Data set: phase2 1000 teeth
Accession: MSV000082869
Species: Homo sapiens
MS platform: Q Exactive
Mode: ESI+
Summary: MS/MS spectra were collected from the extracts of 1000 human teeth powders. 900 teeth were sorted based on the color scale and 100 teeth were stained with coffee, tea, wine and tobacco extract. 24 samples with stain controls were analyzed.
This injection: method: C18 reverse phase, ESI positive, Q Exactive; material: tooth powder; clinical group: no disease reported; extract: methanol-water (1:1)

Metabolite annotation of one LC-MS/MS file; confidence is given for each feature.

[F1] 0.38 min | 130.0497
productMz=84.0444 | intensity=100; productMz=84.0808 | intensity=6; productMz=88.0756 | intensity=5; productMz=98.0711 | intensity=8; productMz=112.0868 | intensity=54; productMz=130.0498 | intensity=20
Composition C5H8NO3+; not identified further. Class: Carboxylic acids and derivatives. May be an in-source fragment.
Annotated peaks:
  130.0498 = precursor
  84.0444 = C4H6NO+

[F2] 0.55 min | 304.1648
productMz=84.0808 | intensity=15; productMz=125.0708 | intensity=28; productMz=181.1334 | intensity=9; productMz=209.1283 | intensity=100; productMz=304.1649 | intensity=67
Best formula C16H21N3O3 as [M+H]+; not identified further.
Annotated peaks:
  304.1649 = precursor
  209.1283 = C11H17N2O2+
  181.1334 = C10H17N2O+
  125.0708 = C6H9N2O+
  84.0808 = C5H10N+

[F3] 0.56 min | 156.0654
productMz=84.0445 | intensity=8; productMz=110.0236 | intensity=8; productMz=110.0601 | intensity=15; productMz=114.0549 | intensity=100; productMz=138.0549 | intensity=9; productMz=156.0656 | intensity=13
Composition C7H10NO3+; not identified further.
Annotated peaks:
  156.0656 = precursor
  138.0549 = C7H8NO2+
  114.0549 = C5H8NO2+
  110.0601 = C6H8NO+
  110.0236 = C5H4NO2+
  84.0445 = C4H6NO+

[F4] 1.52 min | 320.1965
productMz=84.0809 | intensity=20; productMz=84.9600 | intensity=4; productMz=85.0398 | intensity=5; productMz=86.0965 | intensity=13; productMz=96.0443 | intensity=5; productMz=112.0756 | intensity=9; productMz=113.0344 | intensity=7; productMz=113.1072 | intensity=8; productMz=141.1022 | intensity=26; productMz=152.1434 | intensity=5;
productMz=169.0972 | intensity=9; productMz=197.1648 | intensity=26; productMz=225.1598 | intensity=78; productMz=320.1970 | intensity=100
Composition C17H26N3O3+; not identified further.
Annotated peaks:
  320.1970 = precursor
  225.1598 = C12H21N2O2+
  197.1648 = C11H21N2O+
  169.0972 = C8H13N2O2+
  152.1434 = C10H18N+
  141.1022 = C7H13N2O+
  113.1072 = C6H13N2+
  113.0344 = C4H5N2O2+
  112.0756 = C6H10NO+
  96.0443 = C5H6NO+
  86.0965 = C5H12N+
  85.0398 = C3H5N2O+
  84.0809 = C5H10N+

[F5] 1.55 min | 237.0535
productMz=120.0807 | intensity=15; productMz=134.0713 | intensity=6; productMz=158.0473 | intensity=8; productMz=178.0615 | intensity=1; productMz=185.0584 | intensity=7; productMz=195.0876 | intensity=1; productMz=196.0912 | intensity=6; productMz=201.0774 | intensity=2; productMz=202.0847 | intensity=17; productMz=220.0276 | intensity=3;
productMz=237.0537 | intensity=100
Ion C10H10ClN4O+, likely [M+H]+ of C10H9ClN4O; structure open.
Annotated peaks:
  237.0537 = precursor
  220.0276 = C10H7ClN3O+
  202.0847 = C10H10N4O+•
  201.0774 = C10H9N4O+
  134.0713 = C7H8N3+
  120.0807 = C8H10N+

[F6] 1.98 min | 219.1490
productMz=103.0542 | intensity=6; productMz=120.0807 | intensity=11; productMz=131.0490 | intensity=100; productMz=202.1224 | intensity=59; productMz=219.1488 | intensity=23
Composition C13H19N2O+; not identified further. Class: Cinnamic acids and derivatives.
Annotated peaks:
  219.1488 = precursor
  202.1224 = C13H16NO+
  131.0490 = C9H7O+
  120.0807 = C8H10N+
  103.0542 = C8H7+

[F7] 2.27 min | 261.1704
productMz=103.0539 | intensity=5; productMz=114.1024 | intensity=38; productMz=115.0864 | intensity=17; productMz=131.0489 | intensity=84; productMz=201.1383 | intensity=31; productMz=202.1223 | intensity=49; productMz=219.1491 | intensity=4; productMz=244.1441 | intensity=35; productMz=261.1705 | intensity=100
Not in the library, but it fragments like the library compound (C=CC(=O)NCCCCN=C(N)N) offset by +76.0313 = +C6H4. That gives C14H20N4O ([M+H]+). The scaffold is a hypothesis.
Annotated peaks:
  261.1705 = precursor
  244.1441 = C14H18N3O+
  219.1491 = C13H19N2O+
  202.1223 = C13H16NO+
  201.1383 = C13H17N2+
  131.0489 = C9H7O+
  115.0864 = C5H11N2O+
  114.1024 = C5H12N3+

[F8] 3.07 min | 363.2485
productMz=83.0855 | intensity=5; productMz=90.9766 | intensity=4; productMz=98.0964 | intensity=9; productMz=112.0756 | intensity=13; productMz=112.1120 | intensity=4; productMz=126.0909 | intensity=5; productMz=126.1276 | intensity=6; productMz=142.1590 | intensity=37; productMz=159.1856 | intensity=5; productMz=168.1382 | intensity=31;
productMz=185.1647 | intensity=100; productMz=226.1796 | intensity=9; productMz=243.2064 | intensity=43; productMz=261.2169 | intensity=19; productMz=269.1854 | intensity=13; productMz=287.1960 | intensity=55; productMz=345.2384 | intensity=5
Ion C17H35N2O6+, likely [M+H]+ of C17H34N2O6; structure open.
Annotated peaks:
  345.2384 = C17H33N2O5+
  287.1960 = C14H27N2O4+
  269.1854 = C14H25N2O3+
  261.2169 = C13H29N2O3+
  243.2064 = C13H27N2O2+
  226.1796 = C13H24NO2+
  185.1647 = C10H21N2O+
  168.1382 = C10H18NO+
  159.1856 = C9H23N2+
  142.1590 = C9H20N+
  126.1276 = C8H16N+
  126.0909 = C7H12NO+
  112.1120 = C7H14N+
  112.0756 = C6H10NO+
  98.0964 = C6H12N+
  83.0855 = C6H11+
Candidates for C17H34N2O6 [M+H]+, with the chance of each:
  O=C(NCCCCCCCCCNC(=O)OCCCO)OCCCO (in silico), p=0.15
  not listed, p=0.85

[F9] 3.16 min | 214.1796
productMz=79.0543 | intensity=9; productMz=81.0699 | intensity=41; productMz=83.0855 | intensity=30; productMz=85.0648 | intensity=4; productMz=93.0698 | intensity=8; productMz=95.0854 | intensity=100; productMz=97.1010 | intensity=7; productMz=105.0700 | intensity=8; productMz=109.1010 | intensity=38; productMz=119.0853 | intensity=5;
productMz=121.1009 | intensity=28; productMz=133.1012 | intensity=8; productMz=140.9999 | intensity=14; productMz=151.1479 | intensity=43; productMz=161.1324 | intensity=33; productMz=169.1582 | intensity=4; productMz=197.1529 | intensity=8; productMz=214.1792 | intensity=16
Composition C12H24NO2+; not identified further.
Annotated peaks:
  214.1792 = precursor
  197.1529 = C12H21O2+
  169.1582 = C11H21O+
  161.1324 = C12H17+
  151.1479 = C11H19+
  133.1012 = C10H13+
  121.1009 = C9H13+
  119.0853 = C9H11+
  109.1010 = C8H13+
  105.0700 = C8H9+
  97.1010 = C7H13+
  95.0854 = C7H11+
  93.0698 = C7H9+
  85.0648 = C5H9O+
  83.0855 = C6H11+
  81.0699 = C6H9+
  79.0543 = C6H7+

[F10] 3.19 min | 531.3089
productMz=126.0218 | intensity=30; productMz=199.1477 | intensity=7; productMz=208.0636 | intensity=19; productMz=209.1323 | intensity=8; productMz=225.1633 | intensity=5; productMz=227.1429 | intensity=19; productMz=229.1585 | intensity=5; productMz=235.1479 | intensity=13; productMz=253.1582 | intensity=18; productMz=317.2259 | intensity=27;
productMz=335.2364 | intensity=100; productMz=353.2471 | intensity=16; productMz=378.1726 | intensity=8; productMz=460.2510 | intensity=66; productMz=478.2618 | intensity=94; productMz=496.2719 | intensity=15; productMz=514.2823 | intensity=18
Ion C26H47N2O7S+, likely [M+NH4]+ of C26H43NO7S; structure open. Class: Steroids and steroid derivatives.
Annotated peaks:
  514.2823 = C26H44NO7S+
  496.2719 = C26H42NO6S+
  478.2618 = C26H40NO5S+
  460.2510 = C26H38NO4S+
  229.1585 = C16H21O+
  227.1429 = C16H19O+
  225.1633 = C17H21+
  208.0636 = C7H14NO4S+
  199.1477 = C15H19+
  126.0218 = C2H8NO3S+
Candidates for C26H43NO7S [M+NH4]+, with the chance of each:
  7-oxo-taurodeoxycholate, CC(CCC(=O)NCCS(=O)(=O)O)C1CCC2C3C(=O)CC4CC(O)CCC4(C)C3CC(O)C12C, p=0.44
  not listed, p=0.56

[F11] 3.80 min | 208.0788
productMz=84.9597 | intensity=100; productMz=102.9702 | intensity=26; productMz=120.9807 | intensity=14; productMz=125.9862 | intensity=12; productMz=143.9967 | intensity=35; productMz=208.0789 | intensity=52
Unassigned.

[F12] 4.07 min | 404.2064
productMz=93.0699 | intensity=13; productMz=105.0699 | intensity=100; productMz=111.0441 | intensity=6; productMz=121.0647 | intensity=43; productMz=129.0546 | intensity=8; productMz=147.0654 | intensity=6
Composition C22H30NO6+; not identified further.
Annotated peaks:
  147.0654 = C6H11O4+
  129.0546 = C6H9O3+
  121.0647 = C8H9O+
  111.0441 = C6H7O2+
  105.0699 = C8H9+
  93.0699 = C7H9+

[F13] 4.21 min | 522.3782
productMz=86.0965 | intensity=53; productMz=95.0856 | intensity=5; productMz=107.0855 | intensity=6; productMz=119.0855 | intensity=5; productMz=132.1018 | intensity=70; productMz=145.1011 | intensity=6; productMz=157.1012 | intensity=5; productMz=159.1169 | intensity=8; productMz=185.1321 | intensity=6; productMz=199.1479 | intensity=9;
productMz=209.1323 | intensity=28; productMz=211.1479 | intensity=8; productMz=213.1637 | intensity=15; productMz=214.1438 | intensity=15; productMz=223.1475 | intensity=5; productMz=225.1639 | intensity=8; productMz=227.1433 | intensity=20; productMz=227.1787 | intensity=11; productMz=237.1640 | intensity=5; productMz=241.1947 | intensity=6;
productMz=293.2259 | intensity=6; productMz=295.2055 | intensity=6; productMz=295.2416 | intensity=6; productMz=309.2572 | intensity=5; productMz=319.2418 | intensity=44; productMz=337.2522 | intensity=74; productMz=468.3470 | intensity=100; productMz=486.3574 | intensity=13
[M+H]+ of C30H51NO6: Leucocholic acid, CC(C)CC(NC(=O)CCC(C)C1CCC2C3C(O)CC4CC(O)CCC4(C)C3CC(O)C12C)C(=O)O, or an isomer much like it. Class: Steroids and steroid derivatives.
Annotated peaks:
  486.3574 = C30H48NO4+
  468.3470 = C30H46NO3+
  241.1947 = C18H25+
  237.1640 = C18H21+
  227.1787 = C17H23+
  227.1433 = C16H19O+
  225.1639 = C17H21+
  223.1475 = C17H19+
  214.1438 = C11H20NO3+
  213.1637 = C16H21+
  211.1479 = C16H19+
  209.1323 = C16H17+
  199.1479 = C15H19+
  185.1321 = C14H17+
  159.1169 = C12H15+
  157.1012 = C12H13+
  145.1011 = C11H13+
  132.1018 = C6H14NO2+
  119.0855 = C9H11+
  107.0855 = C8H11+
  95.0856 = C7H11+
  86.0965 = C5H12N+
Candidates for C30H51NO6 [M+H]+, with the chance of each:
  Leucocholic acid, CC(C)CC(NC(=O)CCC(C)C1CCC2C3C(O)CC4CC(O)CCC4(C)C3CC(O)C12C)C(=O)O, p=0.08
  Ile-CA, CCC(C)C(NC(=O)CCC(C)C1CCC2C3C(O)CC4CC(O)CCC4(C)C3CC(O)C12C)C(=O)O, p=0.06
  CC(CCC(=O)NCCCCCC(=O)O)C1CCC2C3C(O)CC4CC(O)CCC4(C)C3CC(O)C12C, p=0.06
  CCC(C)C(NC(=O)CCC(C)C1CCC2C3CC(O)C4CC(O)CCC4(C)C3CC(O)C12C)C(=O)O, p=0.03
  COC(=O)C(NC(=O)CCC(C)C1CCC2C3C(O)CC4CC(O)CCC4(C)C3CC(O)C12C)C(C)C, p=0.03
  not listed, p=0.74

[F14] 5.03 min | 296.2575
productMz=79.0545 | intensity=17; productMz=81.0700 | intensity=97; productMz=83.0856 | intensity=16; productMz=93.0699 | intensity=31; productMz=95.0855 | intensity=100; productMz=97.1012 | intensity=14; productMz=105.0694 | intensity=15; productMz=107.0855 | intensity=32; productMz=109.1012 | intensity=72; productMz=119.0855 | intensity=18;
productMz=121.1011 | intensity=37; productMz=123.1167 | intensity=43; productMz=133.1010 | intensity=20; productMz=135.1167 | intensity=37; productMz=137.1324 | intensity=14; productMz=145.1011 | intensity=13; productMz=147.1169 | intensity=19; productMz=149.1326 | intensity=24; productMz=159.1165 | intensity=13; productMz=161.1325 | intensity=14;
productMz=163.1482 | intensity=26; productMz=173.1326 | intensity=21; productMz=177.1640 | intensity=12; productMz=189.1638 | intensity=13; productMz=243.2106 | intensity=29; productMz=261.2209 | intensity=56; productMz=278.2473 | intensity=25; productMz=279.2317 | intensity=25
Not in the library, but it fragments like rosiptor (C=C1CCC2C(CN)C(C3(C)CCC(O)CC3CO)CCC12C) offset by -26.0157 = -C2H2. So [M+H]+ of C18H33NO2. The link is tentative.
Annotated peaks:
  278.2473 = C18H32NO+
  261.2209 = C18H29O+
  243.2106 = C18H27+
  177.1640 = C13H21+
  163.1482 = C12H19+
  161.1325 = C12H17+
  159.1165 = C12H15+
  149.1326 = C11H17+
  147.1169 = C11H15+
  145.1011 = C11H13+
  137.1324 = C10H17+
  135.1167 = C10H15+
  133.1010 = C10H13+
  123.1167 = C9H15+
  121.1011 = C9H13+
  119.0855 = C9H11+
  109.1012 = C8H13+
  107.0855 = C8H11+
  105.0694 = C8H9+
  97.1012 = C7H13+
  95.0855 = C7H11+
  93.0699 = C7H9+
  83.0856 = C6H11+
  81.0700 = C6H9+
  79.0545 = C6H7+

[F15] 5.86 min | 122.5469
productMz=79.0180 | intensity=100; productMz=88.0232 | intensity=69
Unknown.

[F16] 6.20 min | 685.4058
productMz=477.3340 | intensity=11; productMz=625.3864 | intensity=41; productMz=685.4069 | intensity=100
Composition C41H58NaO7+; not identified further.
Annotated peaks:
  685.4069 = precursor
  625.3864 = C39H54NaO5+
